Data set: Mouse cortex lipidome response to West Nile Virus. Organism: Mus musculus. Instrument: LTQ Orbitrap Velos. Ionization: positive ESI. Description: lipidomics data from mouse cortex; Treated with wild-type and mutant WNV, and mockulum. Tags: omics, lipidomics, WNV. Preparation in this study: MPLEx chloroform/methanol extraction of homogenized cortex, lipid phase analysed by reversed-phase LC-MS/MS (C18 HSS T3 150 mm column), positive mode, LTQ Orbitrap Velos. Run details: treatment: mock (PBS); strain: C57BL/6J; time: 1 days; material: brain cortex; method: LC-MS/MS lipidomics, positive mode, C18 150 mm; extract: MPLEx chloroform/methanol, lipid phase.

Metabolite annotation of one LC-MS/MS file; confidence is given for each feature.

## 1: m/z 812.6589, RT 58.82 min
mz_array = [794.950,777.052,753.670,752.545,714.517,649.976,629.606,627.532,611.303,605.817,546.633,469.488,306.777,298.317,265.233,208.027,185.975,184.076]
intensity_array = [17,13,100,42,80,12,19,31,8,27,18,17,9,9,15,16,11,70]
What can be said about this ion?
Not annotated.

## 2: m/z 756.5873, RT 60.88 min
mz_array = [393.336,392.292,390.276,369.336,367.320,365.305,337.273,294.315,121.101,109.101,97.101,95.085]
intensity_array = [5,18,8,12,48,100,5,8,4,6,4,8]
label = ["C25H45O3+","C20H43NO4P+","C20H41NO4P+","C23H45O3+","C23H43O3+","C23H41O3+","C21H37O3+","C20H40N+","C9H13+","C8H13+","C7H13+","C7H11+"]
Which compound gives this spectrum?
Composition C43H83NO7P+; not identified further. Likely class: Glycerophospholipids.

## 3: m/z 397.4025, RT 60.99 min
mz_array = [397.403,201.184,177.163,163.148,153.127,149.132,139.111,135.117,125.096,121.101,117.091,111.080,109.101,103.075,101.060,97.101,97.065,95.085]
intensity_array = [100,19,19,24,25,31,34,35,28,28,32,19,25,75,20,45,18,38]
label = ["C26H53O2+ (precursor)","C12H25O2+ (loss of C14H28)","C13H21+","C12H19+","C10H17O+","C11H17+","C9H15O+","C10H15+","C8H13O+","C9H13+","C6H13O2+","C7H11O+","C8H13+","C5H11O2+","C5H9O2+","C7H13+","C6H9O+","C7H11+"]
Identity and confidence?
Tentative composition C26H53O2+. Likely class: Fatty Acyls.

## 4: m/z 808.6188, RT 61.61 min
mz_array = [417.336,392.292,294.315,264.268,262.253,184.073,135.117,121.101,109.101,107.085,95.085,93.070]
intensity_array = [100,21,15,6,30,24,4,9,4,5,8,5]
label = ["C27H45O3+","C20H43NO4P+","C20H40N+","C18H34N+","C18H32N+","C5H15NO4P+","C10H15+","C9H13+","C8H13+","C8H11+","C7H11+","C7H9+"]
Which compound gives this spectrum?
Composition C47H87NO7P+; not identified further.

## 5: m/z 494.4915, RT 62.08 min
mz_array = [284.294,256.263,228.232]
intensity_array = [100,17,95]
label = ["C18H38NO+","C16H34NO+","C14H30NO+"]
Best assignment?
Composition C32H64NO2+; not identified further.

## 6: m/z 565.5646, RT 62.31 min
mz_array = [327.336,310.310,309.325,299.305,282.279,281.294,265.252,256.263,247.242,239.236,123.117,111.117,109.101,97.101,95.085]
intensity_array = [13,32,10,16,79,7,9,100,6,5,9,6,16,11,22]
label = ["C20H43N2O+","C20H40NO+","C20H41N2+","C18H39N2O+","C18H36NO+","C18H37N2+","C18H33O+","C16H34NO+","C18H31+","C16H31O+","C9H15+","C8H15+","C8H13+","C7H13+","C7H11+"]
Which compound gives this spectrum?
Likely formula C36H72N2O2 ([M+H]+, ion C36H73N2O2+). Likely class: Fatty Acyls.
Ranked candidates for C36H72N2O2 [M+H]+: CCCCCCCCCCCCCCCCCC(=O)NC(C)NC(=O)CCCCCCCCCCCCCCC (in silico): 0.17 | N-[1-(hexadecanoylamino)butyl]hexadecanamide, CCCCCCCCCCCCCCCC(=O)NC(CCC)NC(=O)CCCCCCCCCCCCCCC: 0.05 | not listed: 0.78

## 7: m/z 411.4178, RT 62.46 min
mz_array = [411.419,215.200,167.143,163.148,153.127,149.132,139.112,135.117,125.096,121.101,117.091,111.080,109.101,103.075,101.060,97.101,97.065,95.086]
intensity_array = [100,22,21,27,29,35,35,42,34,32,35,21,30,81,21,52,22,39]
label = ["C27H55O2+ (precursor)","C13H27O2+ (loss of C14H28)","C11H19O+","C12H19+","C10H17O+","C11H17+","C9H15O+","C10H15+","C8H13O+","C9H13+","C6H13O2+","C7H11O+","C8H13+","C5H11O2+","C5H9O2+","C7H13+","C6H9O+","C7H11+"]
What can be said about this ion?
Likely formula C27H54O2 ([M+H]+, ion C27H55O2+). Likely class: Fatty Acyls.
Ranked candidates for C27H54O2 [M+H]+: Methyl hexacosanoate, CCCCCCCCCCCCCCCCCCCCCCCCCC(=O)OC: 0.33 | 3-methylbutyl docosanoate, CCCCCCCCCCCCCCCCCCCCCC(=O)OCCC(C)C: 0.03 | not listed: 0.64

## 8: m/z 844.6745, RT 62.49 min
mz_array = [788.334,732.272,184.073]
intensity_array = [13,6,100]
label = ["","","C5H15NO4P+"]
Identity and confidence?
Fragments are those of a phosphatidylcholine. Mass fits PC 40:1, C48H94NO8P, as [M+H]+.

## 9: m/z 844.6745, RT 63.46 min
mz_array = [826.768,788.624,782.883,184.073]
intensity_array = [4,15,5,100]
label = ["","","","C5H15NO4P+"]
Identity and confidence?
[M+H]+ of PC 40:1, C48H94NO8P (rule-based lipid annotation).

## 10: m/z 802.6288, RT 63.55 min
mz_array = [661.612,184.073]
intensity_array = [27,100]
label = ["C43H81O4+ (loss of C2H8NO4P)","C5H15NO4P+"]
Which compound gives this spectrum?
Composition C45H89NO8P+; not identified further. Likely class: Glycerophospholipids.

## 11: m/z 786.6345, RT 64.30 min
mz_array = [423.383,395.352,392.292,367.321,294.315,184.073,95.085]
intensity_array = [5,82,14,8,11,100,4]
label = ["C27H51O3+","C25H47O3+","C20H43NO4P+","C23H43O3+","C20H40N+","C5H15NO4P+","C7H11+"]
Identity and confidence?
Composition C45H89NO7P+; not identified further. Likely class: Glycerophospholipids.

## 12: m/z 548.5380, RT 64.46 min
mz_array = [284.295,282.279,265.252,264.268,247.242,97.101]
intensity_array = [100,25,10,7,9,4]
label = ["C18H38NO+","C18H36NO+","C18H33O+","C18H34N+","C18H31+","C7H13+"]
Annotation?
Composition C36H70NO2+; not identified further.

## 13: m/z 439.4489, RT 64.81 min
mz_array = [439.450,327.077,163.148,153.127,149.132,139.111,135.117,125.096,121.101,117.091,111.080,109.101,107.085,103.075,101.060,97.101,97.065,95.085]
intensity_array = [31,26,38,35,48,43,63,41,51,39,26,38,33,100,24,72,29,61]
label = ["C29H59O2+ (precursor)","","C12H19+","C10H17O+","C11H17+","C9H15O+","C10H15+","C8H13O+","C9H13+","C6H13O2+","C7H11O+","C8H13+","C8H11+","C5H11O2+","C5H9O2+","C7H13+","C6H9O+","C7H11+"]
Best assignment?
Likely formula C29H58O2 ([M+H]+, ion C29H59O2+). Likely class: Fatty Acyls.
Ranked candidates for C29H58O2 [M+H]+: Methyl octacosanoate, CCCCCCCCCCCCCCCCCCCCCCCCCCCC(=O)OC: 0.24 | ethyl heptacosanoate, CCCCCCCCCCCCCCCCCCCCCCCCCCC(=O)OCC: 0.04 | pentyl tetracosanoate, CCCCCCCCCCCCCCCCCCCCCCCC(=O)OCCCCC: 0.04 | not listed: 0.68

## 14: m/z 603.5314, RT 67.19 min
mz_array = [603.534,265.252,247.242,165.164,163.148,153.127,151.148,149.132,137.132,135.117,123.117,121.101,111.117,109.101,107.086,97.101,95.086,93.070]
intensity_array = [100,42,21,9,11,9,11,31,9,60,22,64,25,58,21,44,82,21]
label = ["C39H71O4+ (precursor)","C18H33O+","C18H31+","C12H21+","C12H19+","C10H17O+","C11H19+","C11H17+","C10H17+","C10H15+","C9H15+","C9H13+","C8H15+","C8H13+","C8H11+","C7H13+","C7H11+","C7H9+"]
Identity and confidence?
Composition C39H71O4+; not identified further. Likely class: Glycerolipids.

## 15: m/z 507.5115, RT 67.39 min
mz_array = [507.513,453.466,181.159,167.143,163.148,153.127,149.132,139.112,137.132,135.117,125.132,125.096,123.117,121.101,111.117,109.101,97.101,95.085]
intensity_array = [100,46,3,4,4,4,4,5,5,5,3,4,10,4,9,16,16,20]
label = ["C34H67O2+ (precursor)","C30H61O2+ (loss of C4H6)","C12H21O+","C11H19O+","C12H19+","C10H17O+","C11H17+","C9H15O+","C10H17+","C10H15+","C9H17+","C8H13O+","C9H15+","C9H13+","C8H15+","C8H13+","C7H13+","C7H11+"]
Which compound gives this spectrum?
Tentative composition C34H67O2+.

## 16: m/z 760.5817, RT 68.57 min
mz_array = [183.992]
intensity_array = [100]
label = ["C7H5O4P+•"]
Annotation?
Composition C42H83NO8P+; not identified further. Likely class: Glycerophospholipids.

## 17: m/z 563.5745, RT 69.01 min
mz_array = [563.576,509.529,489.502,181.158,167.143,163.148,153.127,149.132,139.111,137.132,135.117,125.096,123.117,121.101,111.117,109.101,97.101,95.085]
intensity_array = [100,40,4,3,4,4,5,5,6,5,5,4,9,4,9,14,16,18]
label = ["C38H75O2+ (precursor)","C34H69O2+ (loss of C4H6)","C34H65O+ (loss of C4H10O)","C12H21O+","C11H19O+","C12H19+","C10H17O+","C11H17+","C9H15O+","C10H17+","C10H15+","C8H13O+","C9H15+","C9H13+","C8H15+","C8H13+","C7H13+","C7H11+"]
Best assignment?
Tentative composition C38H75O2+. Another ion of the same compound would help confirm this.

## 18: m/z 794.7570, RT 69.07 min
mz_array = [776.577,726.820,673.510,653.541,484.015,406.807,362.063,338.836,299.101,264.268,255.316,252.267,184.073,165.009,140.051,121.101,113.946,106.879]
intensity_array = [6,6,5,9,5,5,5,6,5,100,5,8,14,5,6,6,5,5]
label = ["","","","","","","","","","C18H34N+","","","C9H12O4+•","","","C9H13+","",""]
Best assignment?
Composition C50H100NO5+; not identified further.

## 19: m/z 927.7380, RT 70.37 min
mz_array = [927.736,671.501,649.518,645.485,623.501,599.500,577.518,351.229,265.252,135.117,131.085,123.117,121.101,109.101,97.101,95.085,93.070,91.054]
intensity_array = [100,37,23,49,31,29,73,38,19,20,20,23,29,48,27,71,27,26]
label = ["C59H100NaO6+ (precursor)","C43H68NaO4+","","","","","","C22H32NaO2+","C18H33O+","C10H15+","C10H11+","C9H15+","C9H13+","C8H13+","C7H13+","C7H11+","C7H9+","C7H7+"]
Identity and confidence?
Tentative composition C59H100NaO6+.

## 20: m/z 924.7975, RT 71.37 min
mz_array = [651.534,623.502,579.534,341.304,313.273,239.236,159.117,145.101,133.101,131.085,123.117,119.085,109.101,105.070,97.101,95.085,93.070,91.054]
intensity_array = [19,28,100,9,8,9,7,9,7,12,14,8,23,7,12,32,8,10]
label = ["C43H71O4+","C41H67O4+","C37H71O4+","C21H41O3+","C19H37O3+","C16H31O+","C12H15+","C11H13+","C10H13+","C10H11+","C9H15+","C9H11+","C8H13+","C8H9+","C7H13+","C7H11+","C7H9+","C7H7+"]
What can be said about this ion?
triacylglycerol; TG 56:6; C59H102O6; [M+NH4]+. Only the total of carbons and double bonds is known.

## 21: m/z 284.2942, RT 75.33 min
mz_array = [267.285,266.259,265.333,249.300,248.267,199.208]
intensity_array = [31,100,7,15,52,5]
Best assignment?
Composition C18H38NO+; not identified further.
